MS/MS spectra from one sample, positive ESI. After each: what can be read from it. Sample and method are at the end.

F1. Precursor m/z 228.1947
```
55.054,0.14 [C4H7+]
67.054,0.26 [C5H7+]
69.070,0.21 [C5H9+]
71.049,0.06 [C4H7O+]
81.069,0.40 [C6H9+]
83.085,0.44 [C6H11+]
85.064,0.06 [C5H9O+]
90.976,0.03
91.054,0.04
93.069,0.11 [C7H9+]
95.085,1.00 [C7H11+]
97.064,0.11 [C6H9O+]
97.101,0.32 [C7H13+]
99.080,0.03
105.069,0.05 [C8H9+]
107.085,0.06 [C8H11+]
109.101,0.68 [C8H13+]
111.080,0.12 [C7H11O+]
111.116,0.05 [C8H15+]
119.085,0.14 [C9H11+]
121.101,0.06 [C9H13+]
123.080,0.05 [C8H11O+]
123.116,0.12 [C9H15+]
125.095,0.04
133.101,0.21 [C10H13+ loss of C3H13NO2]
135.116,0.07 [C10H15+ loss of C3H11NO2]
137.095,0.09
147.116,0.09 [C11H15+ loss of C2H11NO2]
149.132,0.09 [C11H17+ loss of C2H9NO2]
151.111,0.05 [C10H15O+ loss of C3H11NO]
151.147,0.11 [C11H19+ loss of C2H7NO2]
175.147,0.69 [C13H19+ loss of 2 H2O + NH3]
193.158,0.35 [C13H21O+ loss of H2O + NH3]
210.184,0.04 [C13H24NO+ loss of H2O]
211.168,0.11 [C13H23O2+ loss of NH3]
228.195,0.14 [C13H26NO2+ precursor]
```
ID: The ion is C13H26NO2+. Confidence 1.00. Retention time: 787 s.

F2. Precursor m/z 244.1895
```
55.054,0.05 [C4H7+]
57.070,0.05 [C4H9+]
67.054,0.06 [C5H7+]
69.070,0.09 [C5H9+]
71.085,0.04
81.069,0.18 [C6H9+]
83.085,0.22 [C6H11+]
90.976,0.24
93.069,0.06 [C7H9+]
95.085,0.12 [C7H11+]
97.064,0.06 [C6H9O+]
97.101,0.19 [C7H13+]
100.075,0.03
107.085,0.12 [C8H11+]
107.966,0.73
109.101,0.03
111.080,0.07 [C7H11O+]
121.100,0.12 [C9H13+]
125.095,0.04
133.100,0.04 [C10H13+]
163.147,0.31 [C12H19+ loss of CH7NO3]
173.131,0.07 [C13H17+ loss of H9NO3]
175.954,0.03
180.174,0.23 [C12H22N+ loss of CH2O2 + H2O]
181.158,0.20 [C12H21O+ loss of CH5NO2]
198.184,0.08 [C12H24NO+ loss of CH2O2]
208.168,0.03
209.153,0.06 [C13H21O2+ loss of H2O + NH3]
226.179,1.00 [C13H24NO2+ loss of H2O]
227.163,0.04
244.188,0.03 [C13H26NO3+ precursor]
```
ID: Ion C13H26NO3+, likely [M+H]+ of C13H25NO3; structure open. Class: Fatty Acyls. Confidence 0.93. Retention time: 798 s.
Possible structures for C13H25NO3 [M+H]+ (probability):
- 13% 13-amino-13-oxotridecanoic acid, NC(=O)CCCCCCCCCCCC(=O)O (in silico)
- 5% N-Undecanoylglycine, CCCCCCCCCCC(=O)NCC(=O)O
- 82% other

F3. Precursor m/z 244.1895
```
55.054,0.05 [C4H7+]
57.070,0.03
67.054,0.07 [C5H7+]
69.070,0.09 [C5H9+]
71.085,0.03
81.069,0.18 [C6H9+]
83.085,0.24 [C6H11+]
90.976,0.19
93.069,0.06 [C7H9+]
95.085,0.14 [C7H11+]
97.064,0.06 [C6H9O+]
97.101,0.17 [C7H13+]
107.085,0.12 [C8H11+]
107.966,0.53
109.101,0.03
111.080,0.07 [C7H11O+]
114.091,0.03
121.100,0.13 [C9H13+]
123.116,0.03
133.100,0.04
163.147,0.35 [C12H19+ loss of CH7NO3]
173.132,0.07 [C13H17+ loss of H9NO3]
180.174,0.23 [C12H22N+ loss of CH2O2 + H2O]
181.158,0.22 [C12H21O+ loss of CH5NO2]
191.141,0.03
198.184,0.07 [C12H24NO+ loss of CH2O2]
208.168,0.03
209.153,0.07 [C13H21O2+ loss of H2O + NH3]
226.179,1.00 [C13H24NO2+ loss of H2O]
227.163,0.04
```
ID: Ion C13H26NO3+, likely [M+H]+ of C13H25NO3; structure open. Confidence 0.96. Retention time: 786 s.
Possible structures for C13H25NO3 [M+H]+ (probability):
- 12% 13-amino-13-oxotridecanoic acid, NC(=O)CCCCCCCCCCCC(=O)O (in silico)
- 88% other

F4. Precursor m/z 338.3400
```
55.054,0.12 [C4H7+]
57.070,0.28 [C4H9+]
67.054,0.10 [C5H7+]
69.070,0.39 [C5H9+]
71.085,0.25 [C5H11+]
71.923,0.14
81.069,0.28 [C6H9+]
83.085,0.49 [C6H11+]
85.101,0.16 [C6H13+]
86.060,0.06 [C4H8NO+]
93.069,0.09 [C7H9+]
95.085,0.27 [C7H11+]
97.064,0.12 [C6H9O+]
97.101,0.44 [C7H13+]
100.075,0.16 [C5H10NO+]
107.085,0.09 [C8H11+]
109.101,0.19 [C8H13+]
111.080,0.13 [C7H11O+]
111.116,0.26 [C8H15+]
114.091,0.17 [C6H12NO+]
121.101,0.18 [C9H13+]
123.116,0.11 [C9H15+]
125.096,0.10 [C8H13O+]
125.132,0.06 [C9H17+]
128.106,0.11 [C7H14NO+]
135.116,0.22 [C10H15+]
139.111,0.09 [C9H15O+]
142.122,0.07 [C8H16NO+]
149.132,0.15 [C11H17+]
156.138,0.06 [C9H18NO+]
163.147,0.10 [C12H19+]
170.153,0.04 [C10H20NO+]
177.163,0.05 [C13H21+]
303.303,0.27 [C22H39+ loss of H2O + NH3]
321.314,0.36 [C22H41O+ loss of NH3]
338.340,1.00 [C22H44NO+ precursor]
```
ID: Lipid FA 22:1 amide (C22H43NO, [M+H]+), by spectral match. Retention time: 797 s.

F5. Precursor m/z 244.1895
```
55.054,0.04 [C4H7+]
57.070,0.03
67.054,0.08 [C5H7+]
69.070,0.10 [C5H9+]
71.085,0.04
79.054,0.03
81.070,0.18 [C6H9+]
83.085,0.23 [C6H11+]
85.064,0.03
90.976,0.24
93.069,0.06 [C7H9+]
95.085,0.13 [C7H11+]
97.064,0.05 [C6H9O+]
97.101,0.19 [C7H13+]
107.085,0.12 [C8H11+]
107.966,0.67
109.101,0.04 [C8H13+]
111.080,0.07 [C7H11O+]
121.101,0.11 [C9H13+]
125.096,0.04
133.100,0.04 [C10H13+]
135.116,0.03
163.147,0.33 [C12H19+ loss of CH7NO3]
173.132,0.06 [C13H17+ loss of H9NO3]
180.174,0.24 [C12H22N+ loss of CH2O2 + H2O]
181.158,0.21 [C12H21O+ loss of CH5NO2]
198.184,0.08 [C12H24NO+ loss of CH2O2]
208.169,0.03
209.153,0.08 [C13H21O2+ loss of H2O + NH3]
226.179,1.00 [C13H24NO2+ loss of H2O]
227.163,0.04
```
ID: Ion C13H26NO3+, likely [M+H]+ of C13H25NO3; structure open. Confidence 0.93. Retention time: 792 s.
Possible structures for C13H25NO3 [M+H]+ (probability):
- 13% 13-amino-13-oxotridecanoic acid, NC(=O)CCCCCCCCCCCC(=O)O (in silico)
- 5% N-Undecanoylglycine, CCCCCCCCCCC(=O)NCC(=O)O
- 82% other

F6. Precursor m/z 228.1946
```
55.054,0.15 [C4H7+]
67.054,0.26 [C5H7+]
69.070,0.18 [C5H9+]
71.049,0.05 [C4H7O+]
81.069,0.41 [C6H9+]
83.085,0.41 [C6H11+]
85.064,0.07 [C5H9O+]
90.976,0.03
91.054,0.04
93.069,0.10 [C7H9+]
95.085,1.00 [C7H11+]
97.064,0.09 [C6H9O+]
97.101,0.31 [C7H13+]
99.080,0.03
105.069,0.06 [C8H9+]
107.085,0.06 [C8H11+]
109.101,0.68 [C8H13+]
111.080,0.08 [C7H11O+]
111.116,0.05 [C8H15+]
119.085,0.15 [C9H11+]
121.101,0.05 [C9H13+]
123.080,0.05 [C8H11O+]
123.116,0.10 [C9H15+]
129.090,0.03
133.100,0.20 [C10H13+ loss of C3H13NO2]
135.116,0.07 [C10H15+ loss of C3H11NO2]
137.095,0.10
147.116,0.11 [C11H15+ loss of C2H11NO2]
149.132,0.05 [C11H17+ loss of C2H9NO2]
151.111,0.03
151.147,0.12 [C11H19+ loss of C2H7NO2]
175.147,0.60 [C13H19+ loss of 2 H2O + NH3]
193.158,0.28 [C13H21O+ loss of H2O + NH3]
210.184,0.03
211.168,0.10 [C13H23O2+ loss of NH3]
228.195,0.12 [C13H26NO2+ precursor]
```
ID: The ion is C13H26NO2+. Class: Fatty Acyls. Confidence 1.00. Retention time: 781 s.

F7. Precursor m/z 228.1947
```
55.054,0.13 [C4H7+]
67.054,0.28 [C5H7+]
69.070,0.21 [C5H9+]
71.049,0.05 [C4H7O+]
79.054,0.03
81.069,0.42 [C6H9+]
83.085,0.47 [C6H11+]
85.064,0.07 [C5H9O+]
93.069,0.10 [C7H9+]
95.085,1.00 [C7H11+]
97.064,0.09 [C6H9O+]
97.101,0.32 [C7H13+]
99.080,0.05 [C6H11O+]
105.069,0.06 [C8H9+]
107.085,0.07 [C8H11+]
109.101,0.68 [C8H13+]
111.080,0.10 [C7H11O+]
111.116,0.06 [C8H15+]
119.085,0.14 [C9H11+]
121.100,0.04 [C9H13+]
123.080,0.07 [C8H11O+]
123.116,0.10 [C9H15+]
125.095,0.03
129.091,0.03
133.100,0.20 [C10H13+ loss of C3H13NO2]
135.116,0.06 [C10H15+ loss of C3H11NO2]
137.096,0.08
147.116,0.12 [C11H15+ loss of C2H11NO2]
149.132,0.08 [C11H17+ loss of C2H9NO2]
151.111,0.04 [C10H15O+ loss of C3H11NO]
151.147,0.12 [C11H19+ loss of C2H7NO2]
175.147,0.63 [C13H19+ loss of 2 H2O + NH3]
193.158,0.35 [C13H21O+ loss of H2O + NH3]
210.185,0.03
211.168,0.11 [C13H23O2+ loss of NH3]
228.195,0.14 [C13H26NO2+ precursor]
```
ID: The ion is C13H26NO2+. Confidence 1.00. Retention time: 775 s.

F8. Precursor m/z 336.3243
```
55.054,0.20 [C4H7+]
57.070,0.31 [C4H9+]
67.054,0.46 [C5H7+]
69.070,0.66 [C5H9+]
71.085,0.21 [C5H11+]
81.069,0.90 [C6H9+]
83.085,0.68 [C6H11+]
85.101,0.13 [C6H13+]
89.059,0.51
93.069,0.19 [C7H9+]
95.085,1.00 [C7H11+]
97.064,0.13 [C6H9O+]
97.101,0.57 [C7H13+]
100.075,0.17 [C5H10NO+]
105.069,0.11 [C8H9+]
107.085,0.22 [C8H11+]
109.101,0.62 [C8H13+]
111.080,0.12 [C7H11O+]
111.116,0.20 [C8H15+]
114.091,0.19 [C6H12NO+]
119.085,0.14 [C9H11+]
121.100,0.31 [C9H13+]
123.116,0.35 [C9H15+]
128.106,0.14 [C7H14NO+]
133.101,0.27 [C10H13+]
135.116,0.27 [C10H15+]
137.132,0.18 [C10H17+]
139.111,0.10 [C9H15O+]
147.116,0.19 [C11H15+]
149.132,0.16 [C11H17+]
151.096,0.56
161.132,0.15 [C12H17+]
175.148,0.13 [C13H19+]
301.287,0.46 [C22H37+ loss of H2O + NH3]
319.298,1.00 [C22H39O+ loss of NH3]
336.325,0.62 [C22H42NO+ precursor]
```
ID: Ion C22H42NO+, likely [M+H]+ of C22H41NO; structure open. Confidence 0.92. Retention time: 780 s.

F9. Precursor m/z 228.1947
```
55.054,0.14 [C4H7+]
67.054,0.27 [C5H7+]
69.070,0.20 [C5H9+]
71.049,0.05 [C4H7O+]
79.054,0.04
81.069,0.38 [C6H9+]
83.085,0.46 [C6H11+]
85.064,0.05 [C5H9O+]
90.976,0.04
91.054,0.03
93.069,0.10 [C7H9+]
95.085,1.00 [C7H11+]
97.064,0.09 [C6H9O+]
97.101,0.31 [C7H13+]
105.069,0.05 [C8H9+]
107.085,0.07 [C8H11+]
109.101,0.66 [C8H13+]
111.080,0.11 [C7H11O+]
111.116,0.04
119.085,0.15 [C9H11+]
121.100,0.04 [C9H13+]
123.080,0.05 [C8H11O+]
123.116,0.09 [C9H15+]
129.091,0.03
133.101,0.18 [C10H13+ loss of C3H13NO2]
135.116,0.05 [C10H15+ loss of C3H11NO2]
137.095,0.10
147.116,0.11 [C11H15+ loss of C2H11NO2]
149.132,0.07 [C11H17+ loss of C2H9NO2]
151.111,0.04
151.147,0.12 [C11H19+ loss of C2H7NO2]
175.147,0.69 [C13H19+ loss of 2 H2O + NH3]
193.158,0.31 [C13H21O+ loss of H2O + NH3]
210.185,0.03
211.168,0.12 [C13H23O2+ loss of NH3]
228.195,0.12 [C13H26NO2+ precursor]
```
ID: The ion is C13H26NO2+. Confidence 1.00. Retention time: 793 s.

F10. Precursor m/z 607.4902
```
55.054,0.08 [C4H7+]
57.070,0.20 [C4H9+]
67.054,0.18 [C5H7+]
69.070,0.17 [C5H9+]
71.085,0.19 [C5H11+]
79.054,0.11 [C6H7+]
81.033,0.06 [C5H5O+]
81.069,0.22 [C6H9+]
83.085,0.14 [C6H11+]
85.101,0.11 [C6H13+]
91.054,0.06 [C7H7+]
93.069,0.20 [C7H9+]
95.049,0.12 [C6H7O+]
95.085,0.19 [C7H11+]
97.101,0.10 [C7H13+]
105.069,0.10 [C8H9+]
107.085,0.17 [C8H11+]
109.101,0.13 [C8H13+]
119.085,0.07 [C9H11+]
121.100,0.11 [C9H13+]
123.116,0.07 [C9H15+]
125.095,0.07 [C8H13O+]
133.100,0.11 [C10H13+]
135.116,0.11 [C10H15+]
147.116,0.12 [C11H15+]
149.132,0.11 [C11H17+]
151.111,0.27 [C10H15O+]
161.132,0.16 [C12H17+]
241.194,0.09 [C18H25+]
277.215,1.00 [C18H29O2+]
313.272,0.80 [C19H37O3+]
351.251,0.25 [C21H35O4+]
495.264,0.06
537.307,0.07
589.479,0.80 [C37H65O5+ loss of H2O]
607.488,0.36 [C37H67O6+ precursor]
```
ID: Ion formula probably C37H67O6+. Retention time: 783 s.

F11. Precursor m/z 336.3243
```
55.054,0.24 [C4H7+]
57.070,0.32 [C4H9+]
67.054,0.43 [C5H7+]
69.070,0.63 [C5H9+]
71.085,0.21 [C5H11+]
81.069,0.83 [C6H9+]
83.085,0.73 [C6H11+]
85.101,0.14 [C6H13+]
89.059,0.52
93.069,0.17 [C7H9+]
95.085,1.00 [C7H11+]
97.064,0.11 [C6H9O+]
97.101,0.55 [C7H13+]
100.075,0.16 [C5H10NO+]
105.070,0.09 [C8H9+]
107.085,0.21 [C8H11+]
109.101,0.62 [C8H13+]
111.080,0.11 [C7H11O+]
111.116,0.24 [C8H15+]
114.091,0.19 [C6H12NO+]
119.085,0.16 [C9H11+]
121.100,0.31 [C9H13+]
123.116,0.36 [C9H15+]
128.107,0.14 [C7H14NO+]
133.101,0.23 [C10H13+]
135.116,0.26 [C10H15+]
137.132,0.17 [C10H17+]
147.116,0.19 [C11H15+]
149.132,0.20 [C11H17+]
151.096,0.54
151.147,0.11 [C11H19+]
161.132,0.16 [C12H17+]
163.147,0.12 [C12H19+]
301.287,0.39 [C22H37+ loss of H2O + NH3]
319.298,0.87 [C22H39O+ loss of NH3]
336.325,0.55 [C22H42NO+ precursor]
```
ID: Ion C22H42NO+, likely [M+H]+ of C22H41NO; structure open. Confidence 0.92. Retention time: 792 s.

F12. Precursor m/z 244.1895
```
55.054,0.05 [C4H7+]
57.070,0.04 [C4H9+]
67.054,0.06 [C5H7+]
69.070,0.08 [C5H9+]
81.069,0.19 [C6H9+]
83.085,0.23 [C6H11+]
85.064,0.03
90.976,0.22
93.069,0.06 [C7H9+]
95.085,0.13 [C7H11+]
97.064,0.06 [C6H9O+]
97.101,0.19 [C7H13+]
107.085,0.11 [C8H11+]
107.966,0.64
109.101,0.04
111.080,0.07 [C7H11O+]
121.100,0.12 [C9H13+]
125.095,0.04 [C8H13O+]
133.101,0.04 [C10H13+]
163.147,0.33 [C12H19+ loss of CH7NO3]
173.132,0.07 [C13H17+ loss of H9NO3]
180.174,0.22 [C12H22N+ loss of CH2O2 + H2O]
181.158,0.22 [C12H21O+ loss of CH5NO2]
198.184,0.10 [C12H24NO+ loss of CH2O2]
208.169,0.03
209.153,0.07 [C13H21O2+ loss of H2O + NH3]
226.179,1.00 [C13H24NO2+ loss of H2O]
227.163,0.04
```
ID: Ion C13H26NO3+, likely [M+H]+ of C13H25NO3; structure open. Confidence 0.96. Retention time: 781 s.
Possible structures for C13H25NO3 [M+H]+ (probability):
- 12% 13-amino-13-oxotridecanoic acid, NC(=O)CCCCCCCCCCCC(=O)O (in silico)
- 88% other

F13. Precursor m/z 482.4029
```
57.070,0.06 [C4H9+]
71.085,0.07 [C5H11+]
85.101,0.04 [C6H13+]
89.059,1.00
133.085,0.67
177.111,0.21
195.122,0.04 [C8H19O5+]
239.148,0.04 [C10H23O6+]
283.174,0.61 [C12H27O7+]
465.375,0.05 [C25H53O7+ loss of NH3]
```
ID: Ion C25H56NO7+, likely [M+NH4]+ of C25H52O7; structure open. Class: Organooxygen compounds. Confidence 0.92. Retention time: 786 s.
Possible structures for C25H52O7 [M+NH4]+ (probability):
- 28% CCCCCCCCCCCCCOCCOCCOCCOCCOCCOCCO
- 6% CCCCCCCCCCCC(C)OCCOCCOCCOCCOCCOCCO (in silico)
- 66% other

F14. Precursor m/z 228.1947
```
55.054,0.13 [C4H7+]
67.054,0.24 [C5H7+]
69.070,0.19 [C5H9+]
71.049,0.06 [C4H7O+]
79.054,0.03
81.069,0.39 [C6H9+]
83.085,0.49 [C6H11+]
85.064,0.06 [C5H9O+]
90.976,0.05
91.054,0.03
93.069,0.11 [C7H9+]
95.085,1.00 [C7H11+]
97.064,0.10 [C6H9O+]
97.101,0.29 [C7H13+]
99.080,0.03
105.069,0.05 [C8H9+]
107.085,0.07 [C8H11+]
109.101,0.66 [C8H13+]
111.080,0.11 [C7H11O+]
111.116,0.06 [C8H15+]
119.085,0.13 [C9H11+]
121.101,0.04
123.080,0.05 [C8H11O+]
123.116,0.09 [C9H15+]
133.101,0.20 [C10H13+ loss of C3H13NO2]
135.116,0.05 [C10H15+ loss of C3H11NO2]
137.095,0.09
147.116,0.12 [C11H15+ loss of C2H11NO2]
149.132,0.07 [C11H17+ loss of C2H9NO2]
151.111,0.05 [C10H15O+ loss of C3H11NO]
151.147,0.12 [C11H19+ loss of C2H7NO2]
175.147,0.71 [C13H19+ loss of 2 H2O + NH3]
193.158,0.31 [C13H21O+ loss of H2O + NH3]
210.184,0.03
211.168,0.12 [C13H23O2+ loss of NH3]
228.195,0.16 [C13H26NO2+ precursor]
```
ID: The ion is C13H26NO2+. Class: Fatty Acyls. Confidence 1.00. Retention time: 799 s.

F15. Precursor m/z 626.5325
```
55.054,0.04
57.070,0.23 [C4H9+]
67.054,0.13 [C5H7+]
69.070,0.13 [C5H9+]
71.085,0.20 [C5H11+]
79.054,0.04
81.069,0.23 [C6H9+]
83.085,0.12 [C6H11+]
85.101,0.10 [C6H13+]
93.069,0.07 [C7H9+]
95.085,0.28 [C7H11+]
97.101,0.09 [C7H13+]
107.085,0.05 [C8H11+]
109.101,0.20 [C8H13+]
111.116,0.03
121.101,0.10 [C9H13+]
123.116,0.10 [C9H15+]
127.111,0.05 [C8H15O+]
135.116,0.10 [C10H15+]
137.131,0.05 [C10H17+]
141.127,0.08 [C9H17O+]
149.132,0.04 [C11H17+]
153.126,0.11 [C10H17O+]
169.158,0.15 [C11H21O+]
183.137,0.38 [C11H19O2+]
237.077,0.05
239.235,0.04 [C16H31O+]
251.236,0.19 [C17H31O+]
261.219,0.05 [C18H29O+]
279.231,0.22 [C18H31O2+]
297.240,0.05 [C18H33O3+]
313.272,0.69 [C19H37O3+]
327.252,0.04
339.287,0.08 [C21H39O3+]
353.266,0.26 [C21H37O4+]
591.495,1.00 [C37H67O5+ loss of H2O + NH3]
```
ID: Ion C37H72NO6+, likely [M+NH4]+ of C37H68O6; structure open. Confidence 0.99. Retention time: 795 s.

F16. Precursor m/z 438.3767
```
57.070,0.06 [C4H9+]
71.085,0.06 [C5H11+]
85.101,0.05 [C6H13+]
89.059,1.00
107.070,0.03
133.085,0.70
151.096,0.07 [C6H15O4+]
177.111,0.11
195.122,0.05 [C8H19O5+]
239.148,0.83 [C10H23O6+]
421.350,0.06 [C23H49O6+ loss of NH3]
```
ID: Ion C23H52NO6+, likely [M+NH4]+ of C23H48O6; structure open. Confidence 0.95. Retention time: 782 s.
Possible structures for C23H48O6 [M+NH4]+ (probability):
- 22% 2-[2-[2-[2-(2-tridecoxyethoxy)ethoxy]ethoxy]ethoxy]ethanol, CCCCCCCCCCCCCOCCOCCOCCOCCOCCO
- 5% CCCCCCCCCCCC(C)OCCOCCOCCOCCOCCO (in silico)
- 73% other

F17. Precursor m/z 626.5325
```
55.054,0.04 [C4H7+]
57.034,0.04 [C3H5O+]
57.070,0.20 [C4H9+]
67.054,0.15 [C5H7+]
69.070,0.20 [C5H9+]
71.085,0.22 [C5H11+]
71.881,0.12
71.886,0.04
79.054,0.05 [C6H7+]
81.069,0.26 [C6H9+]
83.085,0.22 [C6H11+]
85.101,0.12 [C6H13+]
93.069,0.08 [C7H9+]
95.085,0.32 [C7H11+]
97.101,0.11 [C7H13+]
107.085,0.09 [C8H11+]
109.101,0.20 [C8H13+]
121.101,0.15 [C9H13+]
123.116,0.10 [C9H15+]
135.116,0.15 [C10H15+]
137.132,0.06 [C10H17+]
141.127,0.06 [C9H17O+]
149.131,0.06 [C11H17+]
153.126,0.15 [C10H17O+]
169.158,0.12 [C11H21O+]
183.137,0.27 [C11H19O2+]
233.225,0.07 [C17H29+]
251.236,0.12 [C17H31O+]
261.221,0.07
279.230,0.20 [C18H31O2+]
313.272,0.87 [C19H37O3+]
327.251,0.04 [C19H35O4+]
339.288,0.17 [C21H39O3+]
353.267,0.36 [C21H37O4+]
539.317,0.04
591.495,1.00 [C37H67O5+ loss of H2O + NH3]
```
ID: Ion C37H72NO6+, likely [M+NH4]+ of C37H68O6; structure open. Confidence 1.00. Retention time: 801 s.

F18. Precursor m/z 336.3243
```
55.054,0.26 [C4H7+]
57.070,0.31 [C4H9+]
67.054,0.49 [C5H7+]
69.070,0.62 [C5H9+]
71.085,0.25 [C5H11+]
81.069,0.86 [C6H9+]
83.085,0.70 [C6H11+]
85.101,0.13 [C6H13+]
89.059,0.56
93.069,0.21 [C7H9+]
95.085,1.00 [C7H11+]
97.064,0.16 [C6H9O+]
97.101,0.55 [C7H13+]
100.075,0.13 [C5H10NO+]
107.085,0.22 [C8H11+]
109.101,0.72 [C8H13+]
111.080,0.12 [C7H11O+]
111.116,0.22 [C8H15+]
114.091,0.17 [C6H12NO+]
119.085,0.18 [C9H11+]
121.100,0.31 [C9H13+]
123.116,0.34 [C9H15+]
128.107,0.11 [C7H14NO+]
133.101,0.21 [C10H13+]
135.116,0.30 [C10H15+]
137.132,0.20 [C10H17+]
147.116,0.21 [C11H15+]
149.132,0.14 [C11H17+]
151.096,0.55
151.147,0.12 [C11H19+]
161.132,0.18 [C12H17+]
163.147,0.10 [C12H19+]
175.147,0.14 [C13H19+]
301.287,0.47 [C22H37+ loss of H2O + NH3]
319.298,0.93 [C22H39O+ loss of NH3]
336.325,0.62 [C22H42NO+ precursor]
```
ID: Ion C22H42NO+, likely [M+H]+ of C22H41NO; structure open. Confidence 0.92. Retention time: 786 s.

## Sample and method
Source given for the study: environmental samples
Method: laboratory 30
Material: algae extract
Extract: PPL solid-phase extraction
Study: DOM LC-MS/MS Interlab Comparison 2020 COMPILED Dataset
